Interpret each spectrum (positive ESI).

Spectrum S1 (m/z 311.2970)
81.0665	10
83.0852	9	C6H11+
85.1003	6	C6H13+
93.0699	9	C7H9+
95.0848	12	C7H11+
97.1025	23	C7H13+
109.1019	19	C8H13+
111.0803	10	C7H11O+
112.0890	7
121.1019	9	C9H13+
125.0936	10
135.1189	7	C10H15+
137.1345	7	C10H17+
149.1331	32	C11H17+
165.0810	8
178.1644	7
195.1758	9	C13H23O+
199.1785	8
213.1858	8	C13H25O2+
245.2372	6
247.2418	37	C18H31+
248.2516	9
263.1937	6
263.2367	17	C18H31O+
265.2559	50	C18H33O+
266.2546	9
309.2808	23
311.2957	100	precursor
-> Composition C20H39O2+; not identified further. May be an in-source fragment. Observed at 429 s.

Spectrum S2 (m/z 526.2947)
79.0532	4	C6H7+
93.0693	3
95.0850	3
119.0864	8	C9H11+
129.0719	3
131.0878	3
161.1386	4
184.0784	5	C12H10NO+
186.0797	3
354.2819	3
385.2759	100	C25H37O3+
386.2776	26
387.2813	7
523.3423	5
524.2732	15
526.2916	32	precursor
-> Level 3: LPE 22:6 | C27H44NO7P | [M+H]+. Observed at 429 s.

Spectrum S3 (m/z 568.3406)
86.0960	5	C5H12N+
106.0502	4
125.0013	7	C2H6O4P+
146.9825	11
184.0758	100
185.0799	6
361.2741	4	C23H37O3+
385.2757	8
507.2479	10
508.2534	3
552.2735	3
566.3219	32
568.3399	59	precursor
-> Composition C30H51NO7P+; not identified further. Likely class: Glycerophospholipids. Observed at 430 s.

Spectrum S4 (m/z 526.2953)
81.0699	5	C6H9+
91.0526	4
93.0694	5	C7H9+
95.0872	4
107.0842	6	C8H11+
119.0872	3
121.0996	3
131.0882	4
133.1000	3
173.0187	3
184.0742	13	C5H15NO4P+
185.0785	5
186.0793	4
213.1828	3
257.1234	5
339.2902	4	C21H39O3+
354.2816	4
361.2795	4
385.2762	100	C25H37O3+
386.2751	13
387.2799	4
506.3575	3
523.2922	4
523.3405	4
524.2878	7
524.3527	6
526.2941	20	precursor
-> Composition C27H45NO7P+; not identified further. Observed at 431 s.

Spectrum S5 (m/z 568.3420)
86.0964	4	C5H12N+
125.0017	3
146.9836	3
184.0751	100
185.0812	6
385.2754	4
387.2944	4
507.2538	4
526.5136	3
565.3655	4
566.3207	13
568.3381	42	precursor
-> Composition C30H51NO7P+; not identified further. Likely class: Glycerophospholipids. Observed at 433 s.

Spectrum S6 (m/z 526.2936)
79.0534	2
95.0850	2	C7H11+
119.0878	4	C9H11+
121.1029	2
133.1017	3	C10H13+
145.1052	2
147.1196	2
173.0238	2
184.0744	2
216.0612	3
257.1130	2
311.2377	2
354.2803	8
355.2859	2
361.2779	2
385.2754	53	C25H37O3+
386.2792	13
387.2821	2
481.2349	6	C25H38O7P+
497.2015	2
508.2836	15	C27H43NO6P+
509.2835	5
523.3506	2
524.2759	19
524.3849	2
526.2941	100	precursor
-> Fragments are those of a lysophosphatidylethanolamine. Mass fits LPE 22:6, C27H44NO7P, as [M+H]+. Observed at 434 s.

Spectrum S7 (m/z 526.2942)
81.0702	2
91.0538	2	C7H7+
93.0704	2
117.0704	3	C9H9+
119.0861	3	C9H11+
133.1015	3	C10H13+
145.1030	3	C11H13+
161.1352	2	C12H17+
184.0753	3
216.0637	3	C5H15NO6P+
311.2379	2
354.2804	5
355.2865	2
385.2753	54	C25H37O3+
386.2794	12
389.3050	2
463.2291	2
481.2339	7	C25H38O7P+
482.2395	4
508.2846	17	C27H43NO6P+
509.2870	4
523.3449	5
524.2774	18
524.3647	2
526.2933	100	precursor
-> Composition C27H45NO7P+; not identified further. Observed at 435 s.

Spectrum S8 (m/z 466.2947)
81.0690	6	C6H9+
93.0695	7	C7H9+
117.0708	5	C9H9+
121.0673	7	C8H9O+
139.0552	8	C11H7+
155.0046	10
185.1196	6	C10H17O3+
209.0893	6
216.0666	6
240.1034	12
261.1630	6	C13H26O3P+
288.1405	7
294.2838	5	C19H36NO+
295.1770	6
325.2754	81	C20H37O3+
326.2425	7
326.2755	12
326.7130	5
405.2397	7	C20H38O6P+
412.2244	5
422.2730	5	C20H41NO6P+
430.3441	5
448.2841	32	C22H43NO6P+
450.2928	6
463.3130	7
463.9767	6
464.2684	9
466.2977	100	precursor
-> Lipid: LPE 17:1 (C22H44NO7P, [M+H]+). Observed at 437 s.

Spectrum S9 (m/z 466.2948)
81.0695	4
83.0835	3
104.1074	9
124.0168	3
126.1450	5
139.0527	4
155.0110	7	C3H8O5P+
177.0898	4
179.1481	3
184.0768	4
251.2401	3
258.0458	3
292.1468	4
294.2776	8	C19H36NO+
307.2035	4
325.2771	100	C20H37O3+
326.2802	13
332.2791	4
357.2408	4	C16H38O6P+
364.1742	3
445.3253	6
448.2832	19	C22H43NO6P+
449.2831	9
463.3158	6
463.3438	9
464.2744	8
464.3160	4
466.2928	73	precursor
-> lysophosphatidylethanolamine; LPE 17:1; C22H44NO7P; [M+H]+. Observed at 438 s.

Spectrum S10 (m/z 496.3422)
125.0009	5	C2H6O4P+
184.0752	100
185.0798	7
313.2747	8	C19H37O3+
496.3419	61	precursor
-> Composition C24H51NO7P+; not identified further. Likely class: Glycerophospholipids. Observed at 441 s.

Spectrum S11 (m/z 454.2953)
282.2869	4
307.2616	8	C20H35O2+
313.2763	100	C19H37O3+
314.2846	13
315.2795	4
435.3062	3
454.2946	13	precursor
-> [M+H]+ of LPE 16:0, C21H44NO7P (rule-based lipid annotation). Observed at 441 s.

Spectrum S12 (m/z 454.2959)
95.0839	3
97.1013	5	C7H13+
123.1169	4
135.1168	3
148.0587	5
171.1235	3
261.2245	5	C18H29O+
282.2757	5
307.2669	8	C20H35O2+
308.2616	4
313.2774	100	C19H37O3+
314.2822	19
315.2865	3
436.2776	4
451.3141	5
454.2953	14	precursor
-> Level 3: LPE 16:0 | C21H44NO7P | [M+H]+. Observed at 442 s.

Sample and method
Species: Mus musculus
Instrument: maXis
Preparation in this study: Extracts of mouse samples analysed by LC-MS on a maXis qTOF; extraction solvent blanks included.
Genotype: Cd8a knockout
Model: MUP-uPA
Project: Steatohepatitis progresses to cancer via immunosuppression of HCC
Keywords: HCC, NAFLD, NASH
